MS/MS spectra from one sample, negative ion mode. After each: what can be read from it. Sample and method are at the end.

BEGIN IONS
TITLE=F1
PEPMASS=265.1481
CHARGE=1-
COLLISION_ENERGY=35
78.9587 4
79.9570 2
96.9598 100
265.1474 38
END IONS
Dodecyl sulfate, CCCCCCCCCCCCOS(=O)(=O)O or a close isomer (C12H26O4S, [M-H]-). Class: Organic sulfuric acids and derivatives. Retention time: 11.4 min.
Chance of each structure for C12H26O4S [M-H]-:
- Dodecyl sulfate, CCCCCCCCCCCCOS(=O)(=O)O 0.91
- not listed 0.09

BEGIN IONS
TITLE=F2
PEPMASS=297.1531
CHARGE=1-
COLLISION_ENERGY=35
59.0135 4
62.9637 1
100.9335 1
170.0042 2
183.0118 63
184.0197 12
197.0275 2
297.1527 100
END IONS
Fragment formulas: 183.0118 C8H7O3S-, 59.0135 C2H3O2-. C16H25O3S-; most likely C16H26O3S as [M-H]-. No structure assigned. Class: Benzene and substituted derivatives. Retention time: 11.3 min.
Chance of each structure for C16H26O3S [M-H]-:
- 4-decan-3-ylbenzenesulfonic acid, CCCCCCCC(CC)c1ccc(S(=O)(=O)O)cc1 0.19
- 4-decan-2-ylbenzenesulfonic acid, CCCCCCCCC(C)c1ccc(S(=O)(=O)O)cc1 0.07
- 4-decylbenzenesulfonic acid, CCCCCCCCCCc1ccc(S(=O)(=O)O)cc1 0.05
- 4-decan-5-ylbenzenesulfonic acid, CCCCCC(CCCC)c1ccc(S(=O)(=O)O)cc1 0.04
- C10-LAS, CCCCCCC(CCC)c1ccc(S(=O)(=O)O)cc1 0.04
- not listed 0.61

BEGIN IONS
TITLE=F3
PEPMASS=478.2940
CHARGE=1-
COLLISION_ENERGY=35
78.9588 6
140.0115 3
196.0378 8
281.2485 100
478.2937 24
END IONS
lysophosphatidylethanolamine; LPE 18:1; C23H46NO7P; [M-H]-. Retention time: 11.3 min.

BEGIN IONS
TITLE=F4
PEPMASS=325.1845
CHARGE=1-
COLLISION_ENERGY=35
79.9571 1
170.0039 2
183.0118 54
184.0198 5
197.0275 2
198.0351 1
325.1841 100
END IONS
Assigned ions: 197.0275 C9H9O3S-, 183.0118 C8H7O3S-. The ion is C18H29O3S-. Class: Benzene and substituted derivatives. Retention time: 11.3 min.

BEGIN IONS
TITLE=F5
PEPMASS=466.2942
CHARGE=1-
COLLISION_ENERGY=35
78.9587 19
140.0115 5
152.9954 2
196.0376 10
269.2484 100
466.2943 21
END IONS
Main product ions: 269.2484 C17H33O2-, 196.0376 C5H11NO5P-, 78.9587 O3P-. Fragments are those of a lysophosphatidylethanolamine. Mass fits LPE 17:0, C22H46NO7P, as [M-H]-. Retention time: 11.4 min.

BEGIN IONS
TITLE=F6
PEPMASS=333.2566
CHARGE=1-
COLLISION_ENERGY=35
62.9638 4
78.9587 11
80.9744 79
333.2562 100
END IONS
Assigned ions: 80.9744 H2O3P-, 78.9587 O3P-. C18H38O3P-; most likely C18H39O3P as [M-H]-. No structure assigned. Retention time: 11.4 min.
Chance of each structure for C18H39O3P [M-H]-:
- CCCCCCCCCCCCCCCCCCO[PH](=O)O 0.29
- octadecan-3-yl dihydrogen phosphite, CCCCCCCCCCCCCCCC(CC)OP(O)O 0.03
- CC(C)CCCCCCCCCCCCCCCOP(O)O (in silico) 0.03
- not listed 0.65

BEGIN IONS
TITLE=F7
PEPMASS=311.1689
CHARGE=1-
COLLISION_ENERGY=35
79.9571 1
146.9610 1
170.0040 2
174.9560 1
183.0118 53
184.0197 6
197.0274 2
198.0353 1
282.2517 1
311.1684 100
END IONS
Fragment formulas: 197.0274 C9H9O3S-, 183.0118 C8H7O3S-. The ion is C17H27O3S-. Class: Benzene and substituted derivatives. Retention time: 11.4 min.

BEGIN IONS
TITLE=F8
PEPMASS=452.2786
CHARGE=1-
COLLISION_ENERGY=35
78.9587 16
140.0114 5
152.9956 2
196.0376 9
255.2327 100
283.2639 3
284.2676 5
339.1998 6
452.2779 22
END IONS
Peaks explained: 255.2327 C16H31O2-, 196.0376 C5H11NO5P-, 140.0114 C2H7NO4P-, 78.9587 O3P-. Lipid: LPE 16:0 (C21H44NO7P, [M-H]-). Branching and the place of the chain on the backbone are not determined. Retention time: 11.3 min.

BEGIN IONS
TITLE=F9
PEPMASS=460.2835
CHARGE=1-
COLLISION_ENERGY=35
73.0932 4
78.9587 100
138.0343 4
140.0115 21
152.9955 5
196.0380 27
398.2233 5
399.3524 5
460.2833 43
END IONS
Fragments: 196.0380 C5H11NO5P-, 78.9587 O3P-. Ion formula probably C23H43NO6P-. Retention time: 11.3 min.

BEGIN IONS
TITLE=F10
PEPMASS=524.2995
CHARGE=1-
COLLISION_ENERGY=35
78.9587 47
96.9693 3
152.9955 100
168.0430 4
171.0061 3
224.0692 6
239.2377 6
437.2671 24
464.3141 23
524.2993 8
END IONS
The precursor loses C3H5NO2 (a serine residue) to 437.2671. Diagnostic: 152.9955 glycerophosphate minus water, 78.9587 metaphosphate. Lipid LPS 18:0 (C24H48NO9P, [M-H]-), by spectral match. Compound class: lysophosphatidylserine. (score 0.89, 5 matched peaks). Retention time: 11.5 min.

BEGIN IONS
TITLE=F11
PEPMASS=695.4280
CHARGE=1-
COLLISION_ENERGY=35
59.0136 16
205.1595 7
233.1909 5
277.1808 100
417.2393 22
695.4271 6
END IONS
Fragment formulas: 417.2393 C23H33N2O5-, 277.1808 C17H25O3-, 205.1595 C14H21O-, 59.0136 C2H3O2-. Neutral formula C40H60N2O8 ([M-H]-); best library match Antioxidant 697, SMILES CC(C)(C)c1cc(CCC(=O)OCCNC(=O)C(=O)NCCOC(=O)CCc2cc(C(C)(C)C)c(O)c(C(C)(C)C)c2)cc(C(C)(C)C)c1O. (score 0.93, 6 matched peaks). Retention time: 11.4 min.

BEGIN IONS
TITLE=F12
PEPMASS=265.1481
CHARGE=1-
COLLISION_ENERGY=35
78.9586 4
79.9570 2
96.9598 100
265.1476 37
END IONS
Dodecyl sulfate, CCCCCCCCCCCCOS(=O)(=O)O or a close isomer (C12H26O4S, [M-H]-). Class: Organic sulfuric acids and derivatives. Retention time: 11.3 min.
Chance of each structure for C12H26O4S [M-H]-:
- Dodecyl sulfate, CCCCCCCCCCCCOS(=O)(=O)O 0.91
- not listed 0.09

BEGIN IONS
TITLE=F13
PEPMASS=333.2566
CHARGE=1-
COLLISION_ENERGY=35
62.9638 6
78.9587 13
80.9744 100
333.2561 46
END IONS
Fragments: 80.9744 H2O3P-, 78.9587 O3P-. C18H38O3P-; most likely C18H39O3P as [M-H]-. No structure assigned. Retention time: 11.3 min.
Chance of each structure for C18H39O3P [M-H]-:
- CCCCCCCCCCCCCCCCCCO[PH](=O)O 0.29
- octadecan-3-yl dihydrogen phosphite, CCCCCCCCCCCCCCCC(CC)OP(O)O 0.03
- CC(C)CCCCCCCCCCCCCCCOP(O)O (in silico) 0.03
- not listed 0.65

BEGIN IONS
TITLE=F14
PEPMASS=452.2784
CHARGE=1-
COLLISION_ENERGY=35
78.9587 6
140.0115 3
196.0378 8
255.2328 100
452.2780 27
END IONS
Main product ions: 255.2328 C16H31O2-, 196.0378 C5H11NO5P-. LPE 16:0, C21H44NO7P, [M-H]-; lysophosphatidylethanolamine by its class-specific fragments. Retention time: 11.2 min.

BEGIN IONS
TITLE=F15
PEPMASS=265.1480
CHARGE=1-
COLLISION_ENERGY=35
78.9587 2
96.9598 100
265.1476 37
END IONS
Dodecyl sulfate, CCCCCCCCCCCCOS(=O)(=O)O or a close isomer (C12H26O4S, [M-H]-). Class: Organic sulfuric acids and derivatives. Retention time: 11.2 min.
Chance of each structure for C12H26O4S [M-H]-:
- Dodecyl sulfate, CCCCCCCCCCCCOS(=O)(=O)O 0.91
- not listed 0.09

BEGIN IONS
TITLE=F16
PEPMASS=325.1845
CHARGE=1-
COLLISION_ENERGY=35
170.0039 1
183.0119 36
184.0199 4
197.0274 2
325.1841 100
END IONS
Fragments: 197.0274 C9H9O3S-, 183.0119 C8H7O3S-. The ion is C18H29O3S-. Class: Benzene and substituted derivatives. Retention time: 11.4 min.

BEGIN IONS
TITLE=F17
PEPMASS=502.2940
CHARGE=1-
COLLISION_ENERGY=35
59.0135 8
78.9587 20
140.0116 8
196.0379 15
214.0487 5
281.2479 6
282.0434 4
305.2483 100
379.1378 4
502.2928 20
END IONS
Main product ions: 305.2483 C20H33O2-, 196.0379 C5H11NO5P-, 140.0116 C2H7NO4P-, 78.9587 O3P-. Fragments are those of a lysophosphatidylethanolamine. Mass fits LPE 20:3, C25H46NO7P, as [M-H]-. Retention time: 11.3 min.

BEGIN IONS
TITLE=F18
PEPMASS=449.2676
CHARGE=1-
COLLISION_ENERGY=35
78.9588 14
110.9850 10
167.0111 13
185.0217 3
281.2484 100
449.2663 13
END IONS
Peaks explained: 281.2484 C18H33O2-, 167.0111 C4H8O5P-, 110.9850 CH4O4P-, 78.9588 O3P-. The ion is C22H42O7P-. Class: Glycerophospholipids. Retention time: 11.2 min.

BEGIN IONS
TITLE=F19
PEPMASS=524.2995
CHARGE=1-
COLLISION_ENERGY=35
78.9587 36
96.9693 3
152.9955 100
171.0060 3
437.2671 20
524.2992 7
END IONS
Neutral losses: C3H5NO2 (a serine residue) to 437.2671. Marker ions: 152.9955 glycerophosphate minus water, 78.9587 metaphosphate. C24H48NO9P, seen as [M-H]-: LPS 18:0. The spectrum gives chain length, not branching or attachment site. Class: lysophosphatidylserine. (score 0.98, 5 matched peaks). Retention time: 11.3 min.

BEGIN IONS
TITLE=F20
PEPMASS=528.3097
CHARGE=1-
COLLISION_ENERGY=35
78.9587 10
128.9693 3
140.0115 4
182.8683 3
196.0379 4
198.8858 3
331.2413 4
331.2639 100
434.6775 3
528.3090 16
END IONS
Lipid: LPE 22:4 (C27H48NO7P, [M-H]-). The chain is known only by its carbons and double bonds. Retention time: 11.4 min.

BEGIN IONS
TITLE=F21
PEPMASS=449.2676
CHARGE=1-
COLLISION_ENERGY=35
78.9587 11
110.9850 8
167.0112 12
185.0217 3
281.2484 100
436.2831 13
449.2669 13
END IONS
Assigned ions: 281.2484 C18H33O2-, 167.0112 C4H8O5P-, 110.9850 CH4O4P-, 78.9587 O3P-. The ion is C22H42O7P-. Class: Glycerophospholipids. Retention time: 11.4 min.

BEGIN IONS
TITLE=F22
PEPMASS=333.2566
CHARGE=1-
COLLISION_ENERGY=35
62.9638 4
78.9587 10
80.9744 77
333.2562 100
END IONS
Peaks explained: 80.9744 H2O3P-, 78.9587 O3P-. C18H38O3P-; most likely C18H39O3P as [M-H]-. No structure assigned. Retention time: 11.3 min.
Chance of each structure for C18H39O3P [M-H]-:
- CCCCCCCCCCCCCCCCCCO[PH](=O)O 0.29
- octadecan-3-yl dihydrogen phosphite, CCCCCCCCCCCCCCCC(CC)OP(O)O 0.03
- CC(C)CCCCCCCCCCCCCCCOP(O)O (in silico) 0.03
- not listed 0.65

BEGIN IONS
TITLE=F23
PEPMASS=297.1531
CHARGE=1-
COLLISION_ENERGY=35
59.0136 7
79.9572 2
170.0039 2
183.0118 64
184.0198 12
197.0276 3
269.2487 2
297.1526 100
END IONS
Peaks explained: 183.0118 C8H7O3S-, 59.0136 C2H3O2-. C16H25O3S-; most likely C16H26O3S as [M-H]-. No structure assigned. Class: Benzene and substituted derivatives. Retention time: 11.4 min.
Chance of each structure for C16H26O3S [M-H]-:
- 4-decan-3-ylbenzenesulfonic acid, CCCCCCCC(CC)c1ccc(S(=O)(=O)O)cc1 0.19
- 4-decan-2-ylbenzenesulfonic acid, CCCCCCCCC(C)c1ccc(S(=O)(=O)O)cc1 0.07
- 4-decylbenzenesulfonic acid, CCCCCCCCCCc1ccc(S(=O)(=O)O)cc1 0.05
- 4-decan-5-ylbenzenesulfonic acid, CCCCCC(CCCC)c1ccc(S(=O)(=O)O)cc1 0.04
- C10-LAS, CCCCCCC(CCC)c1ccc(S(=O)(=O)O)cc1 0.04
- not listed 0.61

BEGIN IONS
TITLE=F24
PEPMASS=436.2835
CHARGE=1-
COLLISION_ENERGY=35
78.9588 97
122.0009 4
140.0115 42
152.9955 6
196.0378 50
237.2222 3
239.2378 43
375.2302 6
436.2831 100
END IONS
The ion is C21H43NO6P-. Class: Glycerophospholipids. Retention time: 11.4 min.

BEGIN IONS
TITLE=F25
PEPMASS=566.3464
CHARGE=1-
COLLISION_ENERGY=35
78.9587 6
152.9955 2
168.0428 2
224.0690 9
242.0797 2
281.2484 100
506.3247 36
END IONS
Fragments: 506.3247 C25H49NO7P-, 281.2484 C18H33O2-, 224.0690 C7H15NO5P-, 78.9587 O3P-. [M+HCOO]- of LPC 18:1, C26H52NO7P (rule-based lipid annotation). Retention time: 11.4 min.

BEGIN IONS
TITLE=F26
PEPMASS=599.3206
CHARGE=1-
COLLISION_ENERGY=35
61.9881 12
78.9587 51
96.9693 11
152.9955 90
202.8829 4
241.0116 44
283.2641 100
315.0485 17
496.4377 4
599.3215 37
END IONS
Main product ions: 315.0485 C9H16O10P-, 283.2641 C18H35O2-, 241.0116 C6H10O8P-, 152.9955 C3H6O5P-, 96.9693 H2O4P-, 78.9587 O3P-. lysophosphatidylinositol; LPI 18:0; C27H53O12P; [M-H]-. Retention time: 11.5 min.

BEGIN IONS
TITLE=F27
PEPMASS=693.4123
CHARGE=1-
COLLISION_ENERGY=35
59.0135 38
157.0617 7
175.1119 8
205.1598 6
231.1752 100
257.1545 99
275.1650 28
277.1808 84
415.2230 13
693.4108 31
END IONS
Fragment formulas: 277.1808 C17H25O3-, 257.1545 C17H21O2-, 231.1752 C16H23O-, 59.0135 C2H3O2-. C40H57N2O8-; most likely C40H58N2O8 as [M-H]-. No structure assigned. Class: Carboxylic acids and derivatives. Retention time: 11.4 min.
Chance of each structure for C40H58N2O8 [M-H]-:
- CC(C)(C)c1cc(C=CC(=O)OCCNC(=O)C(=O)NCCOC(=O)CCc2cc(C(C)(C)C)c(O)c(C(C)(C)C)c2)cc(C(C)(C)C)c1O (in silico) 0.22
- not listed 0.78

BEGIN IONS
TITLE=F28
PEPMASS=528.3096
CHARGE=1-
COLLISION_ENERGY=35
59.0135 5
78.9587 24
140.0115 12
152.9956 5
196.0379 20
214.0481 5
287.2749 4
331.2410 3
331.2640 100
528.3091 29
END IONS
Fragments: 331.2640 C22H35O2-, 196.0379 C5H11NO5P-, 78.9587 O3P-. [M-H]- of LPE 22:4, C27H48NO7P (rule-based lipid annotation). Retention time: 11.5 min.

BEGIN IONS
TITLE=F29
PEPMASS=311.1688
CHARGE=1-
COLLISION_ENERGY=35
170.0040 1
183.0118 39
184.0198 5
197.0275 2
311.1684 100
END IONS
Fragment formulas: 197.0275 C9H9O3S-, 183.0118 C8H7O3S-. The ion is C17H27O3S-. Class: Benzene and substituted derivatives. Retention time: 11.3 min.

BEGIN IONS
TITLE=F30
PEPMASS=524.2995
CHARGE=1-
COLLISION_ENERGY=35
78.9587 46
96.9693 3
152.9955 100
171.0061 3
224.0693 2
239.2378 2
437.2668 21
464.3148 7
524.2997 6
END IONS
Losses: C3H5NO2 (a serine residue) to 437.2668. Characteristic ions: 152.9955 glycerophosphate minus water, 78.9587 metaphosphate. LPS 18:0, C24H48NO9P, [M-H]- (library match). The spectrum gives chain length, not branching or attachment site. Class: lysophosphatidylserine. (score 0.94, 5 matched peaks). Retention time: 11.4 min.

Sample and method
Sample origin: Homo sapiens
Acquired on: Thermo Fusion Tribrid Orbitrap
Study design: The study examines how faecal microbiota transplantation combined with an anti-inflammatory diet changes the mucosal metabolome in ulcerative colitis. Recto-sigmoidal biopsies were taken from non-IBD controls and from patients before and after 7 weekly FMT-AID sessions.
Clinical group: non-IBD control
Material: colon biopsy
Treatment: none (non-IBD control)
Run details: factor: Control; sample source: Biopsy
Study: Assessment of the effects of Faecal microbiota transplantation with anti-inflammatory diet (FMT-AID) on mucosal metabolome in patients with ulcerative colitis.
